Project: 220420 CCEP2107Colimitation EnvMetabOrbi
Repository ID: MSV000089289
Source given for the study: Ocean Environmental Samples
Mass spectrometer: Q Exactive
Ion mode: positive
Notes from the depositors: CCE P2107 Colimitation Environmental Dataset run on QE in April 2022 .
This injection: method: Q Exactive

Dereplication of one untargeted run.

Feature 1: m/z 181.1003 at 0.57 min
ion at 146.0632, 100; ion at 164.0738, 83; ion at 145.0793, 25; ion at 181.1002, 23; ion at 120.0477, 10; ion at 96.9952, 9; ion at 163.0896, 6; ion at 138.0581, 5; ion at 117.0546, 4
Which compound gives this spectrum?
Ion C6H17N2O2S+, likely [M+H]+ of C6H16N2O2S; structure open. Estimated probability 0.77.
Peak formulas, by exact mass: 181.1002 precursor | 164.0738 C6H14NO2S+ (loss of NH3) | 163.0896 C6H15N2OS+ (loss of H2O) | 146.0632 C6H12NOS+ (loss of H2O + NH3) | 145.0793 C6H13N2S+ (loss of 2 H2O) | 138.0581 C4H12NO2S+ (loss of C2H5N) | 120.0477 C4H10NOS+ (loss of C2H7NO)

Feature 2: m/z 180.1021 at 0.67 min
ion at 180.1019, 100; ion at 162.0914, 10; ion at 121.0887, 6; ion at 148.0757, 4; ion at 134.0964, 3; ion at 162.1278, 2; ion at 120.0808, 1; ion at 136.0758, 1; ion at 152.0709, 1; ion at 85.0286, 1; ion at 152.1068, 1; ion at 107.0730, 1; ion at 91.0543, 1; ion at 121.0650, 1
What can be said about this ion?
The ion is C10H14NO2+. Estimated probability 1.00.
Peak formulas, by exact mass: 180.1019 precursor | 162.0914 C10H12NO+ (loss of H2O) | 152.1068 C9H14NO+ (loss of CO) | 152.0709 C8H10NO2+ (loss of C2H4) | 148.0757 C9H10NO+ (loss of CH4O) | 136.0758 C8H10NO+ (loss of C2H4O) | 134.0964 C9H12N+ (loss of CH2O2) | 121.0887 C8H11N+• | 121.0650 C8H9O+ (loss of C2H5NO) | 120.0808 C8H10N+ (loss of C2H4O2) | 91.0543 C7H7+ (loss of C3H7NO2) | 85.0286 C4H5O2+ (loss of C6H9N)

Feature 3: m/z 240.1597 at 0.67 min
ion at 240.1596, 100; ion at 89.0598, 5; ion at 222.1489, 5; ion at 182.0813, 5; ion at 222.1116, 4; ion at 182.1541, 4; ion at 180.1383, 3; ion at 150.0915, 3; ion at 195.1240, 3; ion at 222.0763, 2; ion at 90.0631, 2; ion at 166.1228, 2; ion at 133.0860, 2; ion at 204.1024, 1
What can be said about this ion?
Ion C13H22NO3+, likely [M+H]+ of C13H21NO3; structure open. Estimated probability 0.78.
Peak formulas, by exact mass: 240.1596 precursor | 222.1489 C13H20NO2+ (loss of H2O) | 182.1541 C11H20NO+ (loss of C2H2O2) | 182.0813 C9H12NO3+ (loss of C4H10) | 180.1383 C11H18NO+ (loss of C2H4O2) | 166.1228 C10H16NO+ (loss of C3H6O2) | 150.0915 C9H12NO+ (loss of C4H10O2)

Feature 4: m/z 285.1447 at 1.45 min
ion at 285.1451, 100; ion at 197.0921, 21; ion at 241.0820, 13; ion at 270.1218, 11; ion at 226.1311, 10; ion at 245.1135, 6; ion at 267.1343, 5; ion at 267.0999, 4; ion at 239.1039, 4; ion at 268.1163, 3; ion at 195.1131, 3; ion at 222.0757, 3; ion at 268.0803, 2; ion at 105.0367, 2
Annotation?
Ion C13H21N2O5+, likely [M+H]+ of C13H20N2O5; structure open. Class: Carboxylic acids and derivatives. Estimated probability 0.85.
Peak formulas, by exact mass: 285.1451 precursor | 270.1218 C12H18N2O5+• | 267.1343 C13H19N2O4+ (loss of H2O) | 245.1135 C10H17N2O5+ (loss of C3H4) | 241.0820 C10H13N2O5+ (loss of C3H8) | 226.1311 C11H18N2O3+• | 222.0757 C11H12NO4+ (loss of C2H9NO) | 197.0921 C9H13N2O3+ (loss of C4H8O2) | 195.1131 C10H15N2O2+ (loss of C3H6O3)
Possible structures for C13H20N2O5 [M+H]+ (probability): 47% Palythene, CC=CNC1=C(OC)C(=NCC(=O)O)CC(O)(CO)C1 | 53% other

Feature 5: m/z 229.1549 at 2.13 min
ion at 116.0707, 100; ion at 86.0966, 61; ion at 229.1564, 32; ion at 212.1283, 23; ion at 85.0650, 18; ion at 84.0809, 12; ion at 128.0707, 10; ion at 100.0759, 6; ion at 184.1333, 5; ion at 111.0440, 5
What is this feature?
Ion C11H21N2O3+, likely [M+H]+ of C11H20N2O3; structure open. Class: Carboxylic acids and derivatives. Estimated probability 0.96.
Peak formulas, by exact mass: 229.1564 precursor | 212.1283 C11H18NO3+ (loss of NH3) | 184.1333 C10H18NO2+ (loss of CH3NO) | 128.0707 C6H10NO2+ | 116.0707 C5H10NO2+ | 111.0440 C6H7O2+ | 100.0759 C5H10NO+ | 86.0966 C5H12N+ | 85.0650 C5H9O+ | 84.0809 C5H10N+

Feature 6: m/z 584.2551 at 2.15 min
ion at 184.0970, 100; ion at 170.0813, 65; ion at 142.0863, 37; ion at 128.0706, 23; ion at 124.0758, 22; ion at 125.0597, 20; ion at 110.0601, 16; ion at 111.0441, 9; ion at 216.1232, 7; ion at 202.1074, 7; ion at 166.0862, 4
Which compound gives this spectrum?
The ion is C24H42NO15+. Class: Organooxygen compounds. Estimated probability 0.98.
Peak formulas, by exact mass: 216.1232 C10H18NO4+ | 202.1074 C9H16NO4+ | 184.0970 C9H14NO3+ | 170.0813 C8H12NO3+ | 166.0862 C9H12NO2+ | 142.0863 C7H12NO2+ | 128.0706 C6H10NO2+ | 125.0597 C7H9O2+ | 124.0758 C7H10NO+ | 111.0441 C6H7O2+ | 110.0601 C6H8NO+

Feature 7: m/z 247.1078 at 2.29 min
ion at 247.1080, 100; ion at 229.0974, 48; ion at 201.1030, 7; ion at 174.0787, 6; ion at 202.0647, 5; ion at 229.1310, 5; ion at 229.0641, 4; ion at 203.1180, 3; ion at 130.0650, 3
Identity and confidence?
The ion is C13H15N2O3+. Estimated probability 1.00.
Peak formulas, by exact mass: 247.1080 precursor | 229.0974 C13H13N2O2+ (loss of H2O) | 203.1180 C12H15N2O+ (loss of CO2) | 201.1030 C12H13N2O+ (loss of CH2O2) | 174.0787 C10H10N2O+• | 130.0650 C9H8N+

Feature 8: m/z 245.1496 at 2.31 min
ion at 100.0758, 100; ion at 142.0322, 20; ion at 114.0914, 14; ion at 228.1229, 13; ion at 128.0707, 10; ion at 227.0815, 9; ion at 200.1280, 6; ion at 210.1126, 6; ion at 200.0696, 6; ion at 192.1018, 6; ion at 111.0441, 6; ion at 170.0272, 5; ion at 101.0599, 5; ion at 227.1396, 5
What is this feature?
Ion C11H21N2O4+, likely [M+H]+ of C11H20N2O4; structure open. Estimated probability 0.74.
Peak formulas, by exact mass: 228.1229 C11H18NO4+ (loss of NH3) | 227.1396 C11H19N2O3+ (loss of H2O) | 210.1126 C11H16NO3+ (loss of H2O + NH3) | 200.1280 C10H18NO3+ (loss of CH3NO) | 192.1018 C11H14NO2+ (loss of 2 H2O + NH3) | 128.0707 C6H10NO2+ | 114.0914 C6H12NO+ | 111.0441 C6H7O2+ | 101.0599 C5H9O2+ | 100.0758 C5H10NO+

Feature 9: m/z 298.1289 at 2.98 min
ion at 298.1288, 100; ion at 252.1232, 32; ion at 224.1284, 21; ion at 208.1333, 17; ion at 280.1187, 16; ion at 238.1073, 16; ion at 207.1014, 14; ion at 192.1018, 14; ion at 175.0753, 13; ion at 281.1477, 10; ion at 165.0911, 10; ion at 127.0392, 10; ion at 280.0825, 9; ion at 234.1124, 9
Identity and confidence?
Ion C14H20NO6+, likely [M+H]+ of C14H19NO6; structure open. Estimated probability 0.86.
Peak formulas, by exact mass: 298.1288 precursor | 280.1187 C14H18NO5+ (loss of H2O) | 252.1232 C13H18NO4+ (loss of CH2O2) | 238.1073 C12H16NO4+ (loss of C2H4O2) | 234.1124 C13H16NO3+ (loss of CH2O2 + H2O) | 224.1284 C12H18NO3+ (loss of C2H2O3) | 208.1333 C12H18NO2+ (loss of C2H2O4) | 207.1014 C12H15O3+ (loss of C2H5NO3) | 192.1018 C11H14NO2+ | 175.0753 C11H11O2+ | 165.0911 C10H13O2+ | 127.0392 C6H7O3+

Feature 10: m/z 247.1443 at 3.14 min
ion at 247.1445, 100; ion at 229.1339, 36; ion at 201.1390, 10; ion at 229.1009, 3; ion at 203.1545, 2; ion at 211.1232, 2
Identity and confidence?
The ion is C14H19N2O2+. Estimated probability 1.00.
Peak formulas, by exact mass: 247.1445 precursor | 229.1339 C14H17N2O+ (loss of H2O) | 211.1232 C14H15N2+ (loss of 2 H2O) | 203.1545 C13H19N2+ (loss of CO2) | 201.1390 C13H17N2+ (loss of CH2O2)

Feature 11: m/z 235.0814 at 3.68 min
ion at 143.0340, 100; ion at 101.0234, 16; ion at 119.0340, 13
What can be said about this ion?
Ion C9H15O7+, likely [M+H]+ of C9H14O7; structure open. Class: Carboxylic acids and derivatives. Estimated probability 0.99.
Peak formulas, by exact mass: 143.0340 C6H7O4+ (loss of C3H8O3) | 119.0340 C4H7O4+ | 101.0234 C4H5O3+
Possible structures for C9H14O7 [M+H]+ (probability): 30% Trimethyl citrate, COC(=O)CC(O)(CC(=O)OC)C(=O)OC | 5% 3-ethoxycarbonyl-3-hydroxy-5-methoxy-5-oxopentanoic acid, CCOC(=O)C(O)(CC(=O)O)CC(=O)OC | 65% other

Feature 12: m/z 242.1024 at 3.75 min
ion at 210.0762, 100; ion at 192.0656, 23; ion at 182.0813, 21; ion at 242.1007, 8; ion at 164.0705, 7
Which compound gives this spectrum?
Ion C11H16NO5+, likely [M+H]+ of C11H15NO5; structure open. Estimated probability 0.89.
Peak formulas, by exact mass: 242.1007 precursor | 210.0762 C10H12NO4+ (loss of CH4O) | 192.0656 C10H10NO3+ (loss of CH6O2) | 182.0813 C9H12NO3+ (loss of C2H4O2) | 164.0705 C9H10NO2+ (loss of C2H6O3)

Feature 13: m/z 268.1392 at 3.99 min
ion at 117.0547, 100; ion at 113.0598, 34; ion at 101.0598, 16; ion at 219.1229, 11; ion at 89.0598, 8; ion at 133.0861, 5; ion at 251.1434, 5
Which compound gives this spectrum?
Ion C10H22NO7+, likely [M+NH4]+ of C10H18O7; structure open. Estimated probability 0.93.
Peak formulas, by exact mass: 117.0547 C5H9O3+ | 113.0598 C6H9O2+ | 101.0598 C5H9O2+ | 89.0598 C4H9O2+

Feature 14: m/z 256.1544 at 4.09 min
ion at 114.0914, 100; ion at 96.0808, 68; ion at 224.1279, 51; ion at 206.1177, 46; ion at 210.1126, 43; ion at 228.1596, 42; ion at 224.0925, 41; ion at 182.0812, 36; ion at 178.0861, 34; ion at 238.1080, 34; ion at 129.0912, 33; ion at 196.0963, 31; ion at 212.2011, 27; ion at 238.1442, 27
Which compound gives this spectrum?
The ion is C13H22NO4+. Estimated probability 0.99.
Peak formulas, by exact mass: 238.1442 C13H20NO3+ (loss of H2O) | 228.1596 C12H22NO3+ (loss of CO) | 224.1279 C12H18NO3+ (loss of CH4O) | 210.1126 C11H16NO3+ (loss of C2H6O) | 206.1177 C12H16NO2+ (loss of CH6O2) | 196.0963 C10H14NO3+ (loss of C3H8O) | 182.0812 C9H12NO3+ (loss of C4H10O) | 178.0861 C10H12NO2+ (loss of C3H10O2) | 129.0912 C7H13O2+ | 114.0914 C6H12NO+ | 96.0808 C6H10N+

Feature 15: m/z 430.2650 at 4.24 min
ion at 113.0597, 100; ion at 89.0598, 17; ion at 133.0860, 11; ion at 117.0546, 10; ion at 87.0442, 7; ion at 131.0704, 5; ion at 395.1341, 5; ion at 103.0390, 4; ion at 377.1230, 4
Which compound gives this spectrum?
Ion C18H40NO10+, likely [M+NH4]+ of C18H36O10; structure open. Estimated probability 0.90.
Peak formulas, by exact mass: 131.0704 C6H11O3+ | 117.0546 C5H9O3+ | 113.0597 C6H9O2+ | 103.0390 C4H7O3+ | 89.0598 C4H9O2+ | 87.0442 C4H7O2+

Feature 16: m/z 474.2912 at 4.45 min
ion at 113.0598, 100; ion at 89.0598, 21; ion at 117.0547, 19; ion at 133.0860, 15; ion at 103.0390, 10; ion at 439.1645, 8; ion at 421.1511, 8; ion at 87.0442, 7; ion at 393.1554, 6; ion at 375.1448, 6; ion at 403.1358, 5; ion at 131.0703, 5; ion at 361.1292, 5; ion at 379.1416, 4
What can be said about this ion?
Ion C20H44NO11+, likely [M+NH4]+ of C20H40O11; structure open. Estimated probability 0.95.
Peak formulas, by exact mass: 131.0703 C6H11O3+ | 117.0547 C5H9O3+ | 113.0598 C6H9O2+ | 103.0390 C4H7O3+ | 89.0598 C4H9O2+ | 87.0442 C4H7O2+

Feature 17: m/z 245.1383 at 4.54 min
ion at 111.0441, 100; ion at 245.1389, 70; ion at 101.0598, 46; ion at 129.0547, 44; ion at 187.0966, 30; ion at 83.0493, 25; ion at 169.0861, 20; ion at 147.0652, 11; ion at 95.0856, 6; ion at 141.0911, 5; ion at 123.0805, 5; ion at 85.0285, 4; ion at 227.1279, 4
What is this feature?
The ion is C12H21O5+. Estimated probability 0.99.
Peak formulas, by exact mass: 245.1389 precursor | 227.1279 C12H19O4+ (loss of H2O) | 187.0966 C9H15O4+ (loss of C3H6O) | 169.0861 C9H13O3+ (loss of C3H8O2) | 147.0652 C6H11O4+ (loss of C6H10O) | 141.0911 C8H13O2+ | 129.0547 C6H9O3+ | 123.0805 C8H11O+ | 111.0441 C6H7O2+ | 101.0598 C5H9O2+ | 95.0856 C7H11+ | 85.0285 C4H5O2+ | 83.0493 C5H7O+

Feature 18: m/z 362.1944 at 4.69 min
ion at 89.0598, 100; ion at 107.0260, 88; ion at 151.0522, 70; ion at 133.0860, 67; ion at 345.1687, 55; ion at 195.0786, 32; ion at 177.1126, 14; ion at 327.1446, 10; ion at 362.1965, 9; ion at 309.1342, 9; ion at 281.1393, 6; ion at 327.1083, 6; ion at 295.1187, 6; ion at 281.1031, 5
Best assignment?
Ion C14H33ClNO7+, likely [M+NH4]+ of C14H29ClO7; structure open. Estimated probability 0.91.
Peak formulas, by exact mass: 362.1965 precursor | 345.1687 C14H30ClO7+ (loss of NH3) | 195.0786 C8H16ClO3+ | 177.1126 C8H17O4+ | 151.0522 C6H12ClO2+ | 107.0260 C4H8ClO+ | 89.0598 C4H9O2+
Possible structures for C14H29ClO7 [M+NH4]+ (probability): 43% OCCOCCOCCOCCOCCOCCOCCCl | 57% other

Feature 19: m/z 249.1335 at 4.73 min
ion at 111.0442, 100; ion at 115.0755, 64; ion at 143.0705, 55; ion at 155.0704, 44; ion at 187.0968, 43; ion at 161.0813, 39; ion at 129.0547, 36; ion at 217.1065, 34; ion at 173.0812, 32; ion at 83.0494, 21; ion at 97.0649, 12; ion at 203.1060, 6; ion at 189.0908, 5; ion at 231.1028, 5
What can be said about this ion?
Ion C11H21O6+, likely [M+H]+ of C11H20O6; structure open. Estimated probability 0.98.
Peak formulas, by exact mass: 217.1065 C10H17O5+ (loss of CH4O) | 187.0968 C9H15O4+ (loss of C2H6O2) | 173.0812 C8H13O4+ (loss of C3H8O2) | 161.0813 C7H13O4+ (loss of C4H8O2) | 155.0704 C8H11O3+ (loss of C3H10O3) | 143.0705 C7H11O3+ | 129.0547 C6H9O3+ | 115.0755 C6H11O2+ | 111.0442 C6H7O2+ | 97.0649 C6H9O+ | 83.0494 C5H7O+
Possible structures for C11H20O6 [M+H]+ (probability): 13% 6-O-[2-(2-hydroxyethoxy)ethyl] 1-O-methyl hexanedioate, COC(=O)CCCCC(=O)OCCOCCO (in silico) | 4% O=C(O)CCCCCC(=O)OCCOCCO (in silico) | 83% other

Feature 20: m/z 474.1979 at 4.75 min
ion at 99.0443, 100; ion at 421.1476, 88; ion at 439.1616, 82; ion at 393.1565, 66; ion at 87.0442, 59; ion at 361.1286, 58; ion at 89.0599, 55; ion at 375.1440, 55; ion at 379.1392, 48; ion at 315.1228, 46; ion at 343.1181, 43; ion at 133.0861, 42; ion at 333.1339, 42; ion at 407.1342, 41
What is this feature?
The ion is C21H32NO11+. Estimated probability 0.97.
Peak formulas, by exact mass: 407.1342 C20H23O9+ (loss of CH9NO2) | 379.1392 C19H23O8+ (loss of C2H9NO3) | 375.1440 C20H23O7+ (loss of CH9NO4) | 361.1286 C19H21O7+ | 343.1181 C19H19O6+ | 333.1339 C18H21O6+ | 315.1228 C18H19O5+ | 99.0443 C5H7O2+ | 89.0599 C4H9O2+ | 87.0442 C4H7O2+
